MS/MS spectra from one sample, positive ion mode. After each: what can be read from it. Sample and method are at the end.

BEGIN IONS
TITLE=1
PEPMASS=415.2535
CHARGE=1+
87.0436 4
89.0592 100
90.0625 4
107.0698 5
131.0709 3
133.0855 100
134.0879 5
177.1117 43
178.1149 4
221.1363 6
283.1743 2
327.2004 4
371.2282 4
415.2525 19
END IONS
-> Putatively Nonaethylene glycol (C18H38O10, [M+H]+): OCCOCCOCCOCCOCCOCCOCCOCCOCCO. RT 0.9 min.
Peak formulas, by exact mass: 87.0436: C4H7O2+ | 89.0592: C4H9O2+ | 107.0698: C4H11O3+ | 133.0855: C6H13O3+ | 177.1117: C8H17O4+ | 283.1743: C12H27O7+ | 327.2004: C14H31O8+ | 415.2525: C18H39O10+ (precursor)

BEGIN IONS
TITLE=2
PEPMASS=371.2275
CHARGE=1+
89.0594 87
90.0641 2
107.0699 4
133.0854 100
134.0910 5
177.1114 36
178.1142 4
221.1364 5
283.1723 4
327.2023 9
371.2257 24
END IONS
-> [M+H]+ of C16H34O9: Octaethylene glycol, OCCOCCOCCOCCOCCOCCOCCOCCO. Class: Organooxygen compounds. Estimated probability 0.92. RT 0.6 min.
Structure candidates for C16H34O9 [M+H]+, most likely first: 92% Octaethylene glycol, OCCOCCOCCOCCOCCOCCOCCOCCO | 8% none of these
Peak formulas, by exact mass: 89.0594: C4H9O2+ | 133.0854: C6H13O3+ | 177.1114: C8H17O4+ | 371.2257: C16H35O9+ (precursor)

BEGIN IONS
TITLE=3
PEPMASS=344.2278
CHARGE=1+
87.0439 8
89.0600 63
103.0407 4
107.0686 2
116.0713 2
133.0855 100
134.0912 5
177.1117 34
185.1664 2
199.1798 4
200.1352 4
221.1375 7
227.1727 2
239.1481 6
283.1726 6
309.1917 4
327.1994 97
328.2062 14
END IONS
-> heptaethylene glycol, OCCOCCOCCOCCOCCOCCOCCO or a close isomer (C14H30O8, [M+NH4]+). Estimated probability 0.95. RT 0.5 min.
Structure candidates for C14H30O8 [M+NH4]+, most likely first: 47% heptaethylene glycol, OCCOCCOCCOCCOCCOCCOCCO | 53% none of these
Peak formulas, by exact mass: 87.0439: C4H7O2+ | 89.0600: C4H9O2+ | 133.0855: C6H13O3+ | 177.1117: C8H17O4+ | 239.1481: C10H23O6+ | 327.1994: C14H31O8+

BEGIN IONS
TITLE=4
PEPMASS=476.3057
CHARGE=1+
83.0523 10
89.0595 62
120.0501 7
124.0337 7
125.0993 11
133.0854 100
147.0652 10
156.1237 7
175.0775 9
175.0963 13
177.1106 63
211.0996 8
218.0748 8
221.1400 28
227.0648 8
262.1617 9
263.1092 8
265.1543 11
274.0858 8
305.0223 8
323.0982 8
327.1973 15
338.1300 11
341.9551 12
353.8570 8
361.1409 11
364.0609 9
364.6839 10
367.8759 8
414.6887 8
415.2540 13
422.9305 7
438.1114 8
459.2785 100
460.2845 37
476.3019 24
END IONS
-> The ion is C20H46NO11+. Class: Organooxygen compounds. Estimated probability 0.98. RT 0.8 min.
Peak formulas, by exact mass: 89.0595: C4H9O2+ | 133.0854: C6H13O3+ | 147.0652: C6H11O4+ | 175.0963: C8H15O4+ | 221.1400: C13H19NO2+• | 415.2540: C18H39O10+ | 459.2785: C20H43O11+ | 476.3019: C20H46NO11+ (precursor)

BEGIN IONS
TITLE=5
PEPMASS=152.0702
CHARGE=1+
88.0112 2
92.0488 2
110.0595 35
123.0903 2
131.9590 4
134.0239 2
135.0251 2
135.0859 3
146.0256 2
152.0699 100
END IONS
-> Ion C8H10NO2+, likely [M+H]+ of C8H9NO2; structure open. Estimated probability 0.99. RT 0.6 min.
Structure candidates for C8H9NO2 [M+H]+, most likely first: 18% 3-Acetamidophenol, CC(=O)Nc1cccc(O)c1 | 6% Acetaminophen, CC(=O)Nc1ccc(O)cc1 | 76% none of these
Peak formulas, by exact mass: 92.0488: C6H6N+ | 110.0595: C6H8NO+ | 152.0699: C8H10NO2+ (precursor)

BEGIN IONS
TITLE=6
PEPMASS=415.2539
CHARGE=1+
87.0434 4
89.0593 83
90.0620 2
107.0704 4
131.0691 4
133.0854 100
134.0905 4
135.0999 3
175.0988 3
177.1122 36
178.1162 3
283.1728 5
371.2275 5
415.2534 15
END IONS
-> Neutral formula C18H38O10 ([M+H]+); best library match Nonaethylene glycol, SMILES OCCOCCOCCOCCOCCOCCOCCOCCOCCO. RT 0.9 min.
Peak formulas, by exact mass: 87.0434: C4H7O2+ | 89.0593: C4H9O2+ | 107.0704: C4H11O3+ | 131.0691: C6H11O3+ | 133.0854: C6H13O3+ | 177.1122: C8H17O4+ | 371.2275: C16H35O9+ | 415.2534: C18H39O10+ (precursor)

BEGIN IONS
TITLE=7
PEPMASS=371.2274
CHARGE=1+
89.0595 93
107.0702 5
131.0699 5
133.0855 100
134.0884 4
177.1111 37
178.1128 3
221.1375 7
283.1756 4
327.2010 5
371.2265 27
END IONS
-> The ion is C16H35O9+. Class: Organooxygen compounds. Estimated probability 0.99. RT 0.6 min.
Peak formulas, by exact mass: 89.0595: C4H9O2+ | 107.0702: C4H11O3+ | 131.0699: C6H11O3+ | 133.0855: C6H13O3+ | 177.1111: C8H17O4+ | 221.1375: C10H21O5+ | 327.2010: C14H31O8+ | 371.2265: C16H35O9+ (precursor)

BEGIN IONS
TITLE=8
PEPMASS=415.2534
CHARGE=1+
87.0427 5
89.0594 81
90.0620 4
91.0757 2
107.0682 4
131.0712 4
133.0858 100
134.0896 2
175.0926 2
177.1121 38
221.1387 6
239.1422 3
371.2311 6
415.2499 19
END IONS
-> Putatively Nonaethylene glycol (C18H38O10, [M+H]+): OCCOCCOCCOCCOCCOCCOCCOCCOCCO. RT 0.9 min.
Peak formulas, by exact mass: 89.0594: C4H9O2+ | 91.0757: C4H11O2+ | 133.0858: C6H13O3+ | 177.1121: C8H17O4+ | 221.1387: C10H21O5+ | 415.2499: C18H39O10+ (precursor)

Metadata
Source: Homo sapiens
Acquired on: maXis
Treatment: diet with fewer than 10 types of plants
Method: maXis QTOF LC-MS
Project: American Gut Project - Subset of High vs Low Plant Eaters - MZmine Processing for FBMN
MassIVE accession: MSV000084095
